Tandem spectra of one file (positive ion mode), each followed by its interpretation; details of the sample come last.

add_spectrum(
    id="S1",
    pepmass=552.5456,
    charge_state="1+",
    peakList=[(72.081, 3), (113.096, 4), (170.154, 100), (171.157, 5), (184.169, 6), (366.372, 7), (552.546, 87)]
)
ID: C34H70N3O2+; most likely C34H69N3O2 as [M+H]+. No structure assigned. Class: Fatty Acyls. Estimated probability 0.81. Eluted at 9.3 min.
Peak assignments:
- 552.546 C34H70N3O2+ precursor
- 366.372 C24H48NO+
- 184.169 C11H22NO+
- 170.154 C10H20NO+
- 113.096 C7H13O+
Structure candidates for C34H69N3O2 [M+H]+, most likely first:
- 0.12 CCCCCCCCCCCCCCCCCCCC(=O)NCCCCNCCCNC(=O)CCCCCC (in silico)
- 0.88 something else

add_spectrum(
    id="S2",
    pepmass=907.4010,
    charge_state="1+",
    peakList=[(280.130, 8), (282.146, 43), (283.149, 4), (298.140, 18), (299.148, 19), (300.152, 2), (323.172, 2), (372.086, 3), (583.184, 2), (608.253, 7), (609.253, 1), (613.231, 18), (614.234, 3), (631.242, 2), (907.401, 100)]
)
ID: Unassigned. Eluted at 9.3 min.

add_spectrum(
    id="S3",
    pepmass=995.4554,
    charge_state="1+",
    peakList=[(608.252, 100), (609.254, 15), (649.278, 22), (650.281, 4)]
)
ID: Not annotated. Eluted at 9.3 min.

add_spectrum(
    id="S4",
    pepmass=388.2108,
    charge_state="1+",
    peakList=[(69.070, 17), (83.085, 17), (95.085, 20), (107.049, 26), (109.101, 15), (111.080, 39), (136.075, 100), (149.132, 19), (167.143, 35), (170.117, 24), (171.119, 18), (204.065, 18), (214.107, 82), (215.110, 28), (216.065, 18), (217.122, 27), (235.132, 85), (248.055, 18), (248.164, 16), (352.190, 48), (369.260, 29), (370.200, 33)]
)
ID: Ion formula C22H30NO5+; adduct and structure open. Estimated probability 1.00. Eluted at 9.3 min.
Peak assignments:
- 370.200 C22H28NO4+ loss of H2O
- 352.190 C22H26NO3+ loss of 2 H2O
- 248.164 C15H22NO2+
- 248.055 C12H10NO5+
- 235.132 C14H19O3+
- 217.122 C14H17O2+
- 216.065 C12H10NO3+
- 214.107 C10H16NO4+
- 204.065 C11H10NO3+
- 170.117 C9H16NO2+
- 167.143 C11H19O+
- 149.132 C11H17+
- 136.075 C8H10NO+
- 111.080 C7H11O+
- 109.101 C8H13+
- 107.049 C7H7O+
- 95.085 C7H11+
- 83.085 C6H11+
- 69.070 C5H9+

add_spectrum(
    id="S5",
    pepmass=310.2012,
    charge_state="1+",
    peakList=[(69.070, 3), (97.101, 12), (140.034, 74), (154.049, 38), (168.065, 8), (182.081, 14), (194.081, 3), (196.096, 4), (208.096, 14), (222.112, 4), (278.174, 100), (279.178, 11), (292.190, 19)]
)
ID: Ion formula C17H28NO4+; adduct and structure open. Estimated probability 1.00. Eluted at 9.3 min.
Peak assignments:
- 292.190 C17H26NO3+ loss of H2O
- 278.174 C16H24NO3+ loss of CH4O
- 222.112 C12H16NO3+ loss of C5H12O
- 208.096 C11H14NO3+
- 196.096 C10H14NO3+
- 182.081 C9H12NO3+
- 168.065 C8H10NO3+
- 154.049 C7H8NO3+
- 140.034 C6H6NO3+
- 97.101 C7H13+

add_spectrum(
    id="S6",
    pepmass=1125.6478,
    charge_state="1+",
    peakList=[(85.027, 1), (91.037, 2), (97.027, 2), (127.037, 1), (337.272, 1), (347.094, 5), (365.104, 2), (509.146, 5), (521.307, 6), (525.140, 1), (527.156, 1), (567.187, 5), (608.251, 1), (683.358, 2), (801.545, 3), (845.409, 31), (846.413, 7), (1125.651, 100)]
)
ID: No annotation. Eluted at 9.3 min.

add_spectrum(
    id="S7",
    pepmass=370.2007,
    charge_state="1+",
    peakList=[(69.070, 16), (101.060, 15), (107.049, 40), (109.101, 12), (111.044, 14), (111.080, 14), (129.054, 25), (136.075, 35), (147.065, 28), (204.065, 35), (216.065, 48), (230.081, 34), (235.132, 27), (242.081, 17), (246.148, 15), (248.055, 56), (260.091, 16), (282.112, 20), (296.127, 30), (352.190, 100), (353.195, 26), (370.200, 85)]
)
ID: Ion formula C22H28NO4+; adduct and structure open. Estimated probability 1.00. Eluted at 9.4 min.
Peak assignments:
- 370.200 C22H28NO4+ precursor
- 352.190 C22H26NO3+ loss of H2O
- 296.127 C18H18NO3+ loss of C4H10O
- 282.112 C17H16NO3+ loss of C5H12O
- 260.091 C14H14NO4+
- 246.148 C15H20NO2+
- 242.081 C14H12NO3+
- 235.132 C14H19O3+
- 230.081 C13H12NO3+
- 216.065 C12H10NO3+
- 204.065 C11H10NO3+
- 147.065 C6H11O4+
- 136.075 C8H10NO+
- 129.054 C6H9O3+
- 111.080 C7H11O+
- 111.044 C6H7O2+
- 109.101 C8H13+
- 107.049 C7H7O+
- 101.060 C5H9O2+
- 69.070 C5H9+

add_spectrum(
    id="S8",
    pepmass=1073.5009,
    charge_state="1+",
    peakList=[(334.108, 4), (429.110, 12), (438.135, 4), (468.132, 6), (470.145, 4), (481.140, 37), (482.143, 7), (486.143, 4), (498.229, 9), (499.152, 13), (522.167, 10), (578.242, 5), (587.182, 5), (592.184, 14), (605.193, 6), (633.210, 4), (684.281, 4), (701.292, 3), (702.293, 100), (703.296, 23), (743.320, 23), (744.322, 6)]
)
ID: Not annotated. Eluted at 9.4 min.

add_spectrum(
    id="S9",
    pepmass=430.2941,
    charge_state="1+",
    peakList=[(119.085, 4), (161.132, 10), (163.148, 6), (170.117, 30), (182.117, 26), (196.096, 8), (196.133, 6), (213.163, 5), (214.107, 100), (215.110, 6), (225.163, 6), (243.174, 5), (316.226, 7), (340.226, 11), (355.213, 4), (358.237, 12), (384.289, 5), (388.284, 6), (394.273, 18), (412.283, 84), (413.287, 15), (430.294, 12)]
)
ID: C26H39NO4, [M+H]+, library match (level 2). SMILES CCC(C)c1c(O)c(C(=O)C2C3C(C)CC(C)CC3C=CC2C2(C)OC2C)c(O)n1C. Eluted at 9.4 min.
Peak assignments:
- 430.294 C26H40NO4+ precursor
- 412.283 C26H38NO3+ loss of H2O
- 394.273 C26H36NO2+ loss of 2 H2O
- 388.284 C24H38NO3+ loss of C2H2O
- 384.289 C25H38NO2+ loss of CH2O2
- 358.237 C22H32NO3+ loss of C4H8O
- 340.226 C22H30NO2+ loss of C4H10O2
- 316.226 C20H30NO2+
- 243.174 C17H23O+
- 225.163 C17H21+
- 214.107 C10H16NO4+
- 213.163 C16H21+
- 196.133 C11H18NO2+
- 196.096 C10H14NO3+
- 182.117 C10H16NO2+
- 170.117 C9H16NO2+
- 163.148 C12H19+
- 161.132 C12H17+
- 119.085 C9H11+

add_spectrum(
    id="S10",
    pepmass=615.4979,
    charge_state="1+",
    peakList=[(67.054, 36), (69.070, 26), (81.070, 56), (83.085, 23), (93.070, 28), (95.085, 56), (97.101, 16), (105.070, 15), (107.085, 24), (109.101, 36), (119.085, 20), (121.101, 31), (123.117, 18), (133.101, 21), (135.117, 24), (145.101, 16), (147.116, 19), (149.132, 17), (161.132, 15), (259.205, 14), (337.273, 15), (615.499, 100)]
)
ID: Ion formula C39H67O5+; adduct and structure open. Class: Glycerolipids. Estimated probability 0.99. Eluted at 9.4 min.
Peak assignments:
- 615.499 C39H67O5+ precursor
- 337.273 C21H37O3+
- 259.205 C18H27O+
- 161.132 C12H17+
- 149.132 C11H17+
- 147.116 C11H15+
- 145.101 C11H13+
- 135.117 C10H15+
- 133.101 C10H13+
- 123.117 C9H15+
- 121.101 C9H13+
- 119.085 C9H11+
- 109.101 C8H13+
- 107.085 C8H11+
- 105.070 C8H9+
- 97.101 C7H13+
- 95.085 C7H11+
- 93.070 C7H9+
- 83.085 C6H11+
- 81.070 C6H9+
- 69.070 C5H9+
- 67.054 C5H7+

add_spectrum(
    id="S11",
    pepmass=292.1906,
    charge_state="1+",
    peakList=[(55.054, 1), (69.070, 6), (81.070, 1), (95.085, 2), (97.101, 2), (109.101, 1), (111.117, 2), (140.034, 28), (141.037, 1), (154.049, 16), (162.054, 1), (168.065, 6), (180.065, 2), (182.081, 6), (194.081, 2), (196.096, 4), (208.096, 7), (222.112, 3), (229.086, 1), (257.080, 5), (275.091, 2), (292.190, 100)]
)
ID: C17H26NO3+; most likely C17H25NO3 as [M+H]+. No structure assigned. Estimated probability 0.94. Eluted at 9.4 min.
Peak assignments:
- 292.190 C17H26NO3+ precursor
- 222.112 C12H16NO3+ loss of C5H10
- 208.096 C11H14NO3+ loss of C6H12
- 196.096 C10H14NO3+ loss of C7H12
- 194.081 C10H12NO3+ loss of C7H14
- 182.081 C9H12NO3+
- 180.065 C9H10NO3+
- 168.065 C8H10NO3+
- 154.049 C7H8NO3+
- 140.034 C6H6NO3+
- 111.117 C8H15+
- 97.101 C7H13+
- 95.085 C7H11+
- 81.070 C6H9+
- 69.070 C5H9+
Structure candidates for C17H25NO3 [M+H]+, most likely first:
- 0.22 Fusaricide, CCC1Oc2ccn(O)c(=O)c2C2C(C)CC(C)CC12C
- 0.03 Chromenopyridin A, COn1ccc2c(c1=O)C1C(C)CC(C)CC1(C)C(C)O2
- 0.03 CCC1CC(C)CC2(C)C(C)Oc3ccn(O)c(=O)c3C12 (in silico)
- 0.72 something else

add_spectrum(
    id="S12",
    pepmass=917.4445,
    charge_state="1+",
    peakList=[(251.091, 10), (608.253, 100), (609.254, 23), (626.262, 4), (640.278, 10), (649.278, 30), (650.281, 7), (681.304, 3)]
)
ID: No confident match or formula. Eluted at 9.4 min.

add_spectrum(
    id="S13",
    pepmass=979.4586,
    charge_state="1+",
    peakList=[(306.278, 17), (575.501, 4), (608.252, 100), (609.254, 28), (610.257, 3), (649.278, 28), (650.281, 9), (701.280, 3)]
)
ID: No annotation. Eluted at 9.4 min.

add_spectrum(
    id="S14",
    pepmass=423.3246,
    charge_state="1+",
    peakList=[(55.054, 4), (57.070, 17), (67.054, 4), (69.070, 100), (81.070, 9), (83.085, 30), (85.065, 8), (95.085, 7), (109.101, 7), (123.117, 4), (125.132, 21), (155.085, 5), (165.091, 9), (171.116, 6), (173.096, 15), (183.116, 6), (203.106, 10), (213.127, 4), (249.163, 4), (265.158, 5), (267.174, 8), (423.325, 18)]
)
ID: Ion formula C29H43O2+; adduct and structure open. Estimated probability 0.90. Eluted at 9.5 min.
Peak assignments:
- 423.325 C29H43O2+ precursor
- 267.174 C19H23O+
- 265.158 C19H21O+
- 213.127 C15H17O+
- 203.106 C13H15O2+
- 183.116 C14H15+
- 173.096 C12H13O+
- 171.116 C13H15+
- 165.091 C10H13O2+
- 155.085 C12H11+
- 125.132 C9H17+
- 109.101 C8H13+
- 95.085 C7H11+
- 85.065 C5H9O+
- 83.085 C6H11+
- 81.070 C6H9+
- 69.070 C5H9+
- 67.054 C5H7+
- 57.070 C4H9+
- 55.054 C4H7+
Structure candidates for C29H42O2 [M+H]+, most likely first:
- 0.06 COC1CC2(C)C(CCC2C(C)C=CC(C)C(C)C)c2cc3c(c(C)c21)CC(=O)CC3 (in silico)
- 0.05 COC1CC(C(C)C=CC(C)C(C)C)C2(C)CCC3C(=C12)C=CC1=CC(=O)CCC13C
- 0.89 something else

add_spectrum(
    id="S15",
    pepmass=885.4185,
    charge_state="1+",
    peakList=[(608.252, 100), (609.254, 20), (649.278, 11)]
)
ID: No annotation. Eluted at 9.5 min.

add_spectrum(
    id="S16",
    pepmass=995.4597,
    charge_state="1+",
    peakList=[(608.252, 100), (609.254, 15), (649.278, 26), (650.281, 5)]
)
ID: Unassigned. Eluted at 9.5 min.

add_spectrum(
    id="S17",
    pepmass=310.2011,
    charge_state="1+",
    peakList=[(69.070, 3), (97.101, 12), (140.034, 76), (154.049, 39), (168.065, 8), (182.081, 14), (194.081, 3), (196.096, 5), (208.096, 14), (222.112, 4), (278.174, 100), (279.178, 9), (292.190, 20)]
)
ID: Ion formula C17H28NO4+; adduct and structure open. Estimated probability 1.00. Eluted at 9.5 min.
Peak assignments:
- 292.190 C17H26NO3+ loss of H2O
- 278.174 C16H24NO3+ loss of CH4O
- 222.112 C12H16NO3+ loss of C5H12O
- 208.096 C11H14NO3+
- 196.096 C10H14NO3+
- 182.081 C9H12NO3+
- 168.065 C8H10NO3+
- 154.049 C7H8NO3+
- 140.034 C6H6NO3+
- 97.101 C7H13+

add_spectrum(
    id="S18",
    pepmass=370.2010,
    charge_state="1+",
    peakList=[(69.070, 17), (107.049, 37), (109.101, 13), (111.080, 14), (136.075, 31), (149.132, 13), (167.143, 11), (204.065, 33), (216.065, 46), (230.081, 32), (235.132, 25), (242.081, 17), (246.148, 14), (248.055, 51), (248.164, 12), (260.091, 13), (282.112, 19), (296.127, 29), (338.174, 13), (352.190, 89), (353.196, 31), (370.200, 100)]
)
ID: Ion formula C22H28NO4+; adduct and structure open. Estimated probability 1.00. Eluted at 9.5 min.
Peak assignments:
- 370.200 C22H28NO4+ precursor
- 352.190 C22H26NO3+ loss of H2O
- 338.174 C21H24NO3+ loss of CH4O
- 296.127 C18H18NO3+ loss of C4H10O
- 282.112 C17H16NO3+ loss of C5H12O
- 260.091 C14H14NO4+
- 248.164 C15H22NO2+
- 246.148 C15H20NO2+
- 242.081 C14H12NO3+
- 235.132 C14H19O3+
- 230.081 C13H12NO3+
- 216.065 C12H10NO3+
- 204.065 C11H10NO3+
- 167.143 C11H19O+
- 149.132 C11H17+
- 136.075 C8H10NO+
- 111.080 C7H11O+
- 109.101 C8H13+
- 107.049 C7H7O+
- 69.070 C5H9+

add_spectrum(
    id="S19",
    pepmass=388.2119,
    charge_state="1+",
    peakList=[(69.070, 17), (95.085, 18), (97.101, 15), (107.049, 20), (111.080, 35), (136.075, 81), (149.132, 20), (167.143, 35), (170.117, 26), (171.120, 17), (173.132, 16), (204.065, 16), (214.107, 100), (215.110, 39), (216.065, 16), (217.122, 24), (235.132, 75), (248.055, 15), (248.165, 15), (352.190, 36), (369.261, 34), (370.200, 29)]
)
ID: C22H30NO5+; most likely C22H29NO5 as [M+H]+. No structure assigned. Estimated probability 0.95. Eluted at 9.5 min.
Peak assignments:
- 370.200 C22H28NO4+ loss of H2O
- 352.190 C22H26NO3+ loss of 2 H2O
- 248.165 C15H22NO2+
- 248.055 C12H10NO5+
- 235.132 C14H19O3+
- 217.122 C14H17O2+
- 216.065 C12H10NO3+
- 214.107 C10H16NO4+
- 204.065 C11H10NO3+
- 173.132 C13H17+
- 170.117 C9H16NO2+
- 167.143 C11H19O+
- 149.132 C11H17+
- 136.075 C8H10NO+
- 111.080 C7H11O+
- 107.049 C7H7O+
- 97.101 C7H13+
- 95.085 C7H11+
- 69.070 C5H9+
Structure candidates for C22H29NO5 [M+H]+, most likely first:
- 0.13 CCC(C)CC(C)C=C(C)C(O)=C1C(=O)NC(C(O)c2ccc(O)cc2)C1=O (in silico)
- 0.87 something else

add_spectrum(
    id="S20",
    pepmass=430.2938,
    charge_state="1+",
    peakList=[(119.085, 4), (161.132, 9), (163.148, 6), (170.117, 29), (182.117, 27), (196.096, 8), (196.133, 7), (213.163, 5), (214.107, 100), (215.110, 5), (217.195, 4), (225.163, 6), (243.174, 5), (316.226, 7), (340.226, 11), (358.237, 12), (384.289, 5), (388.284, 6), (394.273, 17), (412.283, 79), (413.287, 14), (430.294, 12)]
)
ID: C26H39NO4, [M+H]+, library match (level 2). SMILES CCC(C)c1c(O)c(C(=O)C2C3C(C)CC(C)CC3C=CC2C2(C)OC2C)c(O)n1C Stereochemistry is not determined. Eluted at 9.5 min.
Peak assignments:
- 430.294 C26H40NO4+ precursor
- 412.283 C26H38NO3+ loss of H2O
- 394.273 C26H36NO2+ loss of 2 H2O
- 388.284 C24H38NO3+ loss of C2H2O
- 384.289 C25H38NO2+ loss of CH2O2
- 358.237 C22H32NO3+ loss of C4H8O
- 340.226 C22H30NO2+ loss of C4H10O2
- 316.226 C20H30NO2+
- 243.174 C17H23O+
- 225.163 C17H21+
- 217.195 C16H25+
- 214.107 C10H16NO4+
- 213.163 C16H21+
- 196.133 C11H18NO2+
- 196.096 C10H14NO3+
- 182.117 C10H16NO2+
- 170.117 C9H16NO2+
- 163.148 C12H19+
- 161.132 C12H17+
- 119.085 C9H11+

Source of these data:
Species named by the depositors: Alternaria
Mass spectrometer: Q Exactive
Preparation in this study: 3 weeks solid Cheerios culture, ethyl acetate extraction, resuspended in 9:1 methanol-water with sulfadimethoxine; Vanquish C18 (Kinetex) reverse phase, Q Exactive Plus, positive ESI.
Material: fungal culture extract
Method: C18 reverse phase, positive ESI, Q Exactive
Time: 3 weeks
Extract: ethyl acetate
Dataset: Chemical and Genetic Fungal Diversity
Keywords: LCMS, ALTERNARIA
MassIVE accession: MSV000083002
